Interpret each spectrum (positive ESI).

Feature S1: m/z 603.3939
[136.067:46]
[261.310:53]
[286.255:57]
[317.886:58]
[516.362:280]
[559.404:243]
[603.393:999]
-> Not annotated. Observed at 8.2 min.

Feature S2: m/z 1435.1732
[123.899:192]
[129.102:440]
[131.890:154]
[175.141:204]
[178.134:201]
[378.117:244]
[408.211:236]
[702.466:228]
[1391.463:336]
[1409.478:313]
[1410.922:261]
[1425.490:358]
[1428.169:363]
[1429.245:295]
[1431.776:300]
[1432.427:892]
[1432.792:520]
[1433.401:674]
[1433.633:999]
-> Not annotated. Observed at 8.4 min.

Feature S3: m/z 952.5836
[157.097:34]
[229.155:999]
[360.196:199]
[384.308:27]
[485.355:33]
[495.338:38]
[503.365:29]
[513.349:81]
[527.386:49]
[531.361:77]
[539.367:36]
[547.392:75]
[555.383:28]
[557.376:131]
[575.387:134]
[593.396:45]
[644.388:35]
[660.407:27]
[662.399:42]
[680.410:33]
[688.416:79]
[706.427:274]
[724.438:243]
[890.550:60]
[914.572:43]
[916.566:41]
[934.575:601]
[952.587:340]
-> No annotation. Observed at 8.7 min.

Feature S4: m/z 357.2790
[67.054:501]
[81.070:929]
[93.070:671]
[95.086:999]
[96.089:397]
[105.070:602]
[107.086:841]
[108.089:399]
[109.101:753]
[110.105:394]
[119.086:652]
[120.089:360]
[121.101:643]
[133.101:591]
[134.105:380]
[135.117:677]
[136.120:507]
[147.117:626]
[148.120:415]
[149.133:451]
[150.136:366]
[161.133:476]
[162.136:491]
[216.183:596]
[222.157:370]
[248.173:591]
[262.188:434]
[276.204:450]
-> The ion is C24H37O2+. Likely class: Steroids and steroid derivatives. May be an in-source fragment. Observed at 9.0 min.
Fragment ions: 161.133 C12H17+; 149.133 C11H17+; 147.117 C11H15+; 135.117 C10H15+; 133.101 C10H13+; 121.101 C9H13+; 119.086 C9H11+; 109.101 C8H13+; 107.086 C8H11+; 105.070 C8H9+; 95.086 C7H11+; 93.070 C7H9+; 81.070 C6H9+; 67.054 C5H7+

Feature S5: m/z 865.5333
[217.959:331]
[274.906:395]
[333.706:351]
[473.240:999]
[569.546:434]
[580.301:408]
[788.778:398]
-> Unknown. Observed at 9.0 min.

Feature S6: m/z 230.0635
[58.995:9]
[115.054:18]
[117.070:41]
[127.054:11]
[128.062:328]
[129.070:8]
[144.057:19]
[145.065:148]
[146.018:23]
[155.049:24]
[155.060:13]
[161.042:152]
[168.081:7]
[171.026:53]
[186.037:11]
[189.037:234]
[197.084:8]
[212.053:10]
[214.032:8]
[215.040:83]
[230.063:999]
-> The ion is C13H12NOS+. Observed at 9.0 min.
Fragment ions: 230.063 C13H12NOS+ precursor; 215.040 C12H9NOS+•; 189.037 C11H9OS+ (C2H3N lost); 171.026 C11H7S+ (C2H5NO lost); 161.042 C10H9S+ (C3H3NO lost); 155.049 C11H7O+ (C2H5NS lost); 145.065 C10H9O+ (C3H3NS lost); 128.062 C10H8+•; 117.070 C9H9+; 115.054 C9H7+

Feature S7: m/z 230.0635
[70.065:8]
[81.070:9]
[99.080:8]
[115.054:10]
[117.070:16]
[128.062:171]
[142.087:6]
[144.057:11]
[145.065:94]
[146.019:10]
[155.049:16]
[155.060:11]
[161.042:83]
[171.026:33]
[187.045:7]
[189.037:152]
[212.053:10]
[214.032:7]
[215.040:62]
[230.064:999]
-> The ion is C13H12NOS+. Likely class: Benzothiazoles. Observed at 9.1 min.
Fragment ions: 230.064 C13H12NOS+ precursor; 215.040 C12H9NOS+•; 212.053 C13H10NS+ (H2O lost); 189.037 C11H9OS+ (C2H3N lost); 171.026 C11H7S+ (C2H5NO lost); 161.042 C10H9S+ (C3H3NO lost); 155.049 C11H7O+ (C2H5NS lost); 145.065 C10H9O+ (C3H3NS lost); 128.062 C10H8+•; 117.070 C9H9+; 115.054 C9H7+

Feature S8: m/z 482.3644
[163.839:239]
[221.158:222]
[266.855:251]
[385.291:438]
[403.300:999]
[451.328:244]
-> No confident match or formula. Observed at 9.1 min.

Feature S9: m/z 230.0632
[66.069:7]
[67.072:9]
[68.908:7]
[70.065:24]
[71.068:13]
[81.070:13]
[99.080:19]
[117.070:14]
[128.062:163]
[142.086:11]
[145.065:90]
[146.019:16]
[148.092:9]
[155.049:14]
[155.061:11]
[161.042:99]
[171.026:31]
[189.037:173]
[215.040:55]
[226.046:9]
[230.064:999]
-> The ion is C13H12NOS+. Likely class: Benzothiazoles. Observed at 9.2 min.
Fragment ions: 230.064 C13H12NOS+ precursor; 215.040 C12H9NOS+•; 189.037 C11H9OS+ (C2H3N lost); 171.026 C11H7S+ (C2H5NO lost); 161.042 C10H9S+ (C3H3NO lost); 155.049 C11H7O+ (C2H5NS lost); 145.065 C10H9O+ (C3H3NS lost); 128.062 C10H8+•; 117.070 C9H9+

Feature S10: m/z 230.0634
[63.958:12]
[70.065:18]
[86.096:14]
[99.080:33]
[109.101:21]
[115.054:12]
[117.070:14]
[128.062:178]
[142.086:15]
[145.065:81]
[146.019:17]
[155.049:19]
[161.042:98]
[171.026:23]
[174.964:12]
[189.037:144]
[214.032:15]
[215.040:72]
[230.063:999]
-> The ion is C13H12NOS+. Observed at 9.2 min.
Fragment ions: 230.063 C13H12NOS+ precursor; 215.040 C12H9NOS+•; 214.032 C12H8NOS+ (CH4 lost); 189.037 C11H9OS+ (C2H3N lost); 171.026 C11H7S+ (C2H5NO lost); 161.042 C10H9S+ (C3H3NO lost); 155.049 C11H7O+ (C2H5NS lost); 145.065 C10H9O+ (C3H3NS lost); 128.062 C10H8+•; 117.070 C9H9+; 115.054 C9H7+

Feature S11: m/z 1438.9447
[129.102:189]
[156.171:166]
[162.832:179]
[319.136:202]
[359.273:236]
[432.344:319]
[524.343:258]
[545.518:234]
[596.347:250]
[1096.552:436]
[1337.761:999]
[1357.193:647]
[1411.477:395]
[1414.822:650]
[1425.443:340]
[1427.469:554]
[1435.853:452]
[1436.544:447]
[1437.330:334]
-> Not annotated. Observed at 9.2 min.

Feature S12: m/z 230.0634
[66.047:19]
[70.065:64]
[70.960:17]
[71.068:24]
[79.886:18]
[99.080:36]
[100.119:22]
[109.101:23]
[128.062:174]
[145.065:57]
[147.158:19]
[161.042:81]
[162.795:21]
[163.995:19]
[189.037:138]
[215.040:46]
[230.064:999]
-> The ion is C13H12NOS+. Observed at 9.3 min.
Fragment ions: 230.064 C13H12NOS+ precursor; 215.040 C12H9NOS+•; 189.037 C11H9OS+ (C2H3N lost); 161.042 C10H9S+ (C3H3NO lost); 145.065 C10H9O+ (C3H3NS lost); 128.062 C10H8+•

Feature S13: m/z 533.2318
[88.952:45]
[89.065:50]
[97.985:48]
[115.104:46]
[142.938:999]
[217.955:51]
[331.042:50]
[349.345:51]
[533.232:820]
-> No confident match or formula. Observed at 9.4 min.

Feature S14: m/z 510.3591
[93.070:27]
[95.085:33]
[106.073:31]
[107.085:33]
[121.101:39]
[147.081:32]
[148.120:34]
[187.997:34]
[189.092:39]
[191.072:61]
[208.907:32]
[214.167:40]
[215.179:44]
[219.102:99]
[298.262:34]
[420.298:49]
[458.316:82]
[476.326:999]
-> Unknown. Observed at 9.4 min.

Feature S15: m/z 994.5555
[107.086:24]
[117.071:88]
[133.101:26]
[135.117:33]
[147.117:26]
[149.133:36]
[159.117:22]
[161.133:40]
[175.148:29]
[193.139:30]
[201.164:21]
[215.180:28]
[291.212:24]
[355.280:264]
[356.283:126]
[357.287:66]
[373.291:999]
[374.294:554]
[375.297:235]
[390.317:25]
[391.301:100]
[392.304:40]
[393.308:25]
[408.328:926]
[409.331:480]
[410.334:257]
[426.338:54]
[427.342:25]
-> Not annotated. Observed at 9.5 min.

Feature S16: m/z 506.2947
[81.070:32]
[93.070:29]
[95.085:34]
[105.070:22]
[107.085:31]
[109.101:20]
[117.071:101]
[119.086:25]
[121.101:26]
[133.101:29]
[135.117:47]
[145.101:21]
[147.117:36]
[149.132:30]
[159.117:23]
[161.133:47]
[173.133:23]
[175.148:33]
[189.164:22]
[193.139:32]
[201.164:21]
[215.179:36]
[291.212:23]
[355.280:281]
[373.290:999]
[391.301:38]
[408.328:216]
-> Not annotated. Observed at 9.5 min.

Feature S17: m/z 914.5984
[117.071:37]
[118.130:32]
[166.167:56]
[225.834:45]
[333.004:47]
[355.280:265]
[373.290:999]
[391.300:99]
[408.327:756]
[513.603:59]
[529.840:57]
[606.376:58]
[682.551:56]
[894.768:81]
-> No annotation. Observed at 9.5 min.

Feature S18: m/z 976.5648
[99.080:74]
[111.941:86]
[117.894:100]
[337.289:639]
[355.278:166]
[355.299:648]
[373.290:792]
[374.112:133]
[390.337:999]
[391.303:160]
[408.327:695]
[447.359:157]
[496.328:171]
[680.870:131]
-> No annotation. Observed at 9.5 min.

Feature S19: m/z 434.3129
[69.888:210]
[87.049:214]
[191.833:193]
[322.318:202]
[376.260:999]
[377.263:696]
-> Unknown. Observed at 9.6 min.

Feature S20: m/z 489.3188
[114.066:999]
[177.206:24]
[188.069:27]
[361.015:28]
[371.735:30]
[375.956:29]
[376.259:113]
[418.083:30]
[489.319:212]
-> Unassigned. Observed at 9.7 min.

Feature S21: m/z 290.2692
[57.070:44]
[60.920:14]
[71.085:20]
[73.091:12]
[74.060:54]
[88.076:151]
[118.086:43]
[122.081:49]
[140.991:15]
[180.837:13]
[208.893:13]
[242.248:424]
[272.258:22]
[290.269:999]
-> C16H36NO3+; most likely C16H35NO3 as [M+H]+. No structure assigned. Likely class: Organonitrogen compounds. Observed at 9.7 min.
Fragment ions: 290.269 C16H36NO3+ precursor; 272.258 C16H34NO2+ (H2O lost); 242.248 C15H32NO+ (CH4O2 lost); 122.081 C4H12NO3+; 118.086 C5H12NO2+; 88.076 C4H10NO+; 74.060 C3H8NO+; 71.085 C5H11+; 57.070 C4H9+
Ranked candidates for C16H35NO3 [M+H]+: N,N-bis(2-hydroxyethyl)dodecan-1-amine oxide, CCCCCCCCCCCC[N+]([O-])(CCO)CCO 0.49; other 0.51

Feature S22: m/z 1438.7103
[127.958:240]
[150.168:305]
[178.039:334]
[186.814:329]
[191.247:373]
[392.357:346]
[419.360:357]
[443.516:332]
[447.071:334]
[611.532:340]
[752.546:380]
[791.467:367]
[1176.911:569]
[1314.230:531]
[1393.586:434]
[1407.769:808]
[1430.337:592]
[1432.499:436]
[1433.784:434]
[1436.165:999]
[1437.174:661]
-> No annotation. Observed at 9.7 min.

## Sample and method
Sample origin: Bifidobacterium longum
Acquired on: Orbitrap Fusion Lumos
Preparation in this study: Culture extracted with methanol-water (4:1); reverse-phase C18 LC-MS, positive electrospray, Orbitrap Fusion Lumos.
Time: 8 hours
Method: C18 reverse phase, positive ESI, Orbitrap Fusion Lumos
Extract: methanol-water (4:1)
Treatment: GR-7 (bile salt hydrolase inhibitor) with cholic acid and deoxycholic acid
Material: culture
Data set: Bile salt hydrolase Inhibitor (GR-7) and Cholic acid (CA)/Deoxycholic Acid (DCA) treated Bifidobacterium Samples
Tags: Bifidobacterium, Bile Acids, GR-7
